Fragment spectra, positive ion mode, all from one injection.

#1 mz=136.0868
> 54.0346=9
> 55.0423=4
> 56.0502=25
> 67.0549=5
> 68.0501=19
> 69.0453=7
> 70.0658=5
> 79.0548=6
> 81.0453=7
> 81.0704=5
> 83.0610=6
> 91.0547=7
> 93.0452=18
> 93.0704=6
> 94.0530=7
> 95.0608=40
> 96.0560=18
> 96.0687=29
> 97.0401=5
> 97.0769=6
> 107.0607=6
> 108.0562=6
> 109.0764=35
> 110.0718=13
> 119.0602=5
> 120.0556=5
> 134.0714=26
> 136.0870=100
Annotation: Composition C7H10N3+; not identified further. RT 4.4 min.
Assigned peaks: 54.0346 = C3H4N+ (loss of C4H6N2) | 56.0502 = C3H6N+ (loss of C4H4N2) | 67.0549 = C5H7+ (loss of C2H3N3) | 68.0501 = C4H6N+ (loss of C3H4N2) | 69.0453 = C3H5N2+ (loss of C4H5N) | 70.0658 = C4H8N+ (loss of C3H2N2) | 79.0548 = C6H7+ (loss of CH3N3) | 81.0453 = C4H5N2+ (loss of C3H5N) | 81.0704 = C6H9+ (loss of CHN3) | 83.0610 = C4H7N2+ (loss of C3H3N) | 93.0452 = C5H5N2+ (loss of C2H5N) | 94.0530 = C5H6N2+• | 95.0608 = C5H7N2+ (loss of C2H3N) | 96.0560 = C4H6N3+ (loss of C3H4) | 97.0769 = C5H9N2+ (loss of C2HN) | 107.0607 = C6H7N2+ (loss of CH3N) | 108.0562 = C5H6N3+ (loss of C2H4) | 109.0764 = C6H9N2+ (loss of HCN) | 110.0718 = C5H8N3+ (loss of C2H2) | 119.0602 = C7H7N2+ (loss of NH3) | 120.0556 = C6H6N3+ (loss of CH4) | 136.0870 = C7H10N3+ (precursor)

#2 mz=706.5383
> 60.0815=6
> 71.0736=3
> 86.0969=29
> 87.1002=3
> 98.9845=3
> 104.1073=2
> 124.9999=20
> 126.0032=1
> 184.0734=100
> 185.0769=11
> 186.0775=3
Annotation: phosphatidylcholine; PC 30:0; C38H76NO8P; [M+H]+. RT 4.4 min.
Assigned peaks: 60.0815 = C3H10N+ | 86.0969 = C5H12N+ | 124.9999 = C2H6O4P+ | 184.0734 = C5H15NO4P+

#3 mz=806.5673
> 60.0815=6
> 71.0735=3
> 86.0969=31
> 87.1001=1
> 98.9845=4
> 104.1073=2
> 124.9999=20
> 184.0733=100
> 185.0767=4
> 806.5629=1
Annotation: [M+H]+ of PC 38:6, C46H80NO8P (rule-based lipid annotation). RT 4.4 min.
Assigned peaks: 60.0815 = C3H10N+ | 86.0969 = C5H12N+ | 124.9999 = C2H6O4P+ | 184.0733 = C5H15NO4P+ | 806.5629 = C46H81NO8P+ (precursor)

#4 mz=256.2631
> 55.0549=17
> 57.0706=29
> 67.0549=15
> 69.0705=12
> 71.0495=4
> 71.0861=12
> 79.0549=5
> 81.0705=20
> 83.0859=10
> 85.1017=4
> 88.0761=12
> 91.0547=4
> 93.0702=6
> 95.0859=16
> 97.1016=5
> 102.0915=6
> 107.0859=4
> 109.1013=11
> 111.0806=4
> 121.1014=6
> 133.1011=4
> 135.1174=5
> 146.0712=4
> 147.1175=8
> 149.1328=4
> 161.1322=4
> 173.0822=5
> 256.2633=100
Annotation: Composition C16H34NO+; not identified further. RT 4.4 min.
Assigned peaks: 55.0549 = C4H7+ | 57.0706 = C4H9+ | 67.0549 = C5H7+ | 69.0705 = C5H9+ | 71.0495 = C4H7O+ | 71.0861 = C5H11+ | 79.0549 = C6H7+ | 81.0705 = C6H9+ | 83.0859 = C6H11+ | 85.1017 = C6H13+ | 93.0702 = C7H9+ | 95.0859 = C7H11+ | 97.1016 = C7H13+ | 107.0859 = C8H11+ | 109.1013 = C8H13+ | 111.0806 = C7H11O+ | 121.1014 = C9H13+ | 135.1174 = C10H15+ | 256.2633 = C16H34NO+ (precursor)

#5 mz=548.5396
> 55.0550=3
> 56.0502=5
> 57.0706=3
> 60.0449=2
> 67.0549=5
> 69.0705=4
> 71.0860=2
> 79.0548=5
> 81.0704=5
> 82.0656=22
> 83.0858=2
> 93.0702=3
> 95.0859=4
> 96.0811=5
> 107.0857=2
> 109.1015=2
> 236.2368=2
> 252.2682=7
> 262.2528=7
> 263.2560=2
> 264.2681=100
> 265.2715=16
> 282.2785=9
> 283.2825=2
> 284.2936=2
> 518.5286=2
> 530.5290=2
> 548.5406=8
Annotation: ceramide; Cer 18:1;O2/18:0; C36H71NO3; [M+H-H2O]+. Double-bond positions are not determined. RT 4.4 min.
Assigned peaks: 56.0502 = C3H6N+ | 67.0549 = C5H7+ | 69.0705 = C5H9+ | 79.0548 = C6H7+ | 81.0704 = C6H9+ | 82.0656 = C5H8N+ | 95.0859 = C7H11+ | 96.0811 = C6H10N+ | 262.2528 = C18H32N+ | 548.5406 = C36H70NO2+ (precursor)

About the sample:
Source: Mus musculus
Instrument: Q Exactive
This injection: latitude and longitude as deposited: 35.19 N, 97.44 W; extract: methanol-water (1:1); method: C8 column, positive mode, Q Exactive; material: heart slices
Data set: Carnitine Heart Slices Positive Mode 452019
